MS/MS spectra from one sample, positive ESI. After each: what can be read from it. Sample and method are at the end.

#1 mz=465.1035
(273.0388 39)(C14H9O6+) (285.0389 75)(C15H9O6+) (303.0495 100)(C15H11O7+) (327.0494 54)(C17H11O7+) (351.0493 27)(C19H11O7+) (369.0600 40)(C19H13O8+ loss of C2H8O4) (387.0701 13)(C19H15O9+ loss of C2H6O3) (429.0809 26)(C21H17O10+ loss of 2 H2O) (447.0912 17)(C21H19O11+ loss of H2O) (465.1022 48)(C21H21O12+ (precursor))
ID: The ion is C21H21O12+. Likely class: Benzopyrans. (p = 0.99). It comes off at 279 s.

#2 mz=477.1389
(315.0954 10) (327.0857 100)(C18H15O6+) (357.0962 42)(C19H17O7+) (367.1168 11)(C21H19O6+) (381.0966 47)(C21H17O7+ loss of C2H8O4) (405.0962 15)(C23H17O7+ loss of H8O4) (411.1073 19)(C22H19O8+ loss of CH6O3) (423.1071 29)(C23H19O8+ loss of 3 H2O) (441.1178 29)(C23H21O9+ loss of 2 H2O) (459.1288 9)(C23H23O10+ loss of H2O)
ID: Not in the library, but it fragments like 2-C-beta-Glucofuranosylmangiferin (O=c1c2cc(O)c(O)cc2oc2cc(O)c(C3OC(C(O)CO)C(O)C3O)c(O)c12) offset by +54.0470 = +C4H6. Ion C23H25O11+, neutral C23H24O11. Treat the relationship as a lead only. It comes off at 280 s.

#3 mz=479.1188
(165.0909 36) (287.0544 22)(C15H11O6+) (317.0652 45)(C16H13O7+) (327.0847 17) (329.0636 15) (341.0651 25)(C18H13O7+) (365.0647 16)(C20H13O7+) (383.0751 100)(C20H15O8+ loss of C2H8O4) (443.0955 15)(C22H19O10+ loss of 2 H2O) (479.1130 14)
ID: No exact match. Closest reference: 6'-O-Acetylmangiferin, CC(=O)OCC1OC(c2c(O)cc3oc4cc(O)c(O)cc4c(=O)c3c2O)C(O)C(O)C1O ([M+H]+ 465.1028), shifted by +14.0157 (+CH2). Formula C22H22O12, [M+H]+. Treat the relationship as a lead only. It comes off at 282 s.

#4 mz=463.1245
(301.0701 51)(C16H13O6+) (313.0700 100)(C17H13O6+) (343.0807 51)(C18H15O7+) (367.0806 65)(C20H15O7+ loss of C2H8O4) (391.0801 14)(C22H15O7+ loss of H8O4) (397.0911 37)(C21H17O8+ loss of CH6O3) (409.0909 36)(C22H17O8+ loss of 3 H2O) (427.1017 44)(C22H19O9+ loss of 2 H2O) (445.1116 21)(C22H21O10+ loss of H2O) (463.1200 11)(C22H23O11+ (precursor))
ID: The ion is C22H23O11+. Likely class: Flavonoids. (p = 1.00). It comes off at 279 s.

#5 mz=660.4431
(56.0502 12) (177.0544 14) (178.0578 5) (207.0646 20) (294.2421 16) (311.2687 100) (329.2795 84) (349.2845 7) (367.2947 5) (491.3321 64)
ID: No confident match or formula. It comes off at 279 s.

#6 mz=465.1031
(273.0389 40)(C14H9O6+) (285.0390 72)(C15H9O6+) (303.0496 100)(C15H11O7+) (327.0495 57)(C17H11O7+) (351.0494 25)(C19H11O7+) (369.0598 46)(C19H13O8+ loss of C2H8O4) (387.0704 15)(C19H15O9+ loss of C2H6O3) (429.0816 28)(C21H17O10+ loss of 2 H2O) (447.0913 16)(C21H19O11+ loss of H2O) (465.1022 52)(C21H21O12+ (precursor))
ID: The ion is C21H21O12+. (p = 0.99). It comes off at 281 s.

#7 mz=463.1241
(301.0702 100)(C16H13O6+) (313.0701 93)(C17H13O6+) (343.0806 56)(C18H15O7+) (367.0807 61)(C20H15O7+ loss of C2H8O4) (391.0813 14)(C22H15O7+ loss of H8O4) (397.0910 33)(C21H17O8+ loss of CH6O3) (409.0911 35)(C22H17O8+ loss of 3 H2O) (427.1015 41)(C22H19O9+ loss of 2 H2O) (445.1124 21)(C22H21O10+ loss of H2O) (463.1226 11)(C22H23O11+ (precursor))
ID: The ion is C22H23O11+. (p = 1.00). It comes off at 281 s.

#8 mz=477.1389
(315.0949 8) (327.0858 100)(C18H15O6+) (357.0962 42)(C19H17O7+) (367.1172 11)(C21H19O6+) (381.0963 51)(C21H17O7+ loss of C2H8O4) (405.0961 15)(C23H17O7+ loss of H8O4) (411.1070 19)(C22H19O8+ loss of CH6O3) (423.1068 24)(C23H19O8+ loss of 3 H2O) (441.1176 28)(C23H21O9+ loss of 2 H2O) (459.1284 8)(C23H23O10+ loss of H2O)
ID: Ion C23H25O11+, likely [M+H]+ of C23H24O11; structure open. (p = 1.00). It comes off at 279 s.

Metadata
Source: Iris germanica
Instrument: Orbitrap Fusion
Setting: botanical garden, adult live plants
Material: leaf
Title: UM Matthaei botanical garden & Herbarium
Tags: Plant peptides
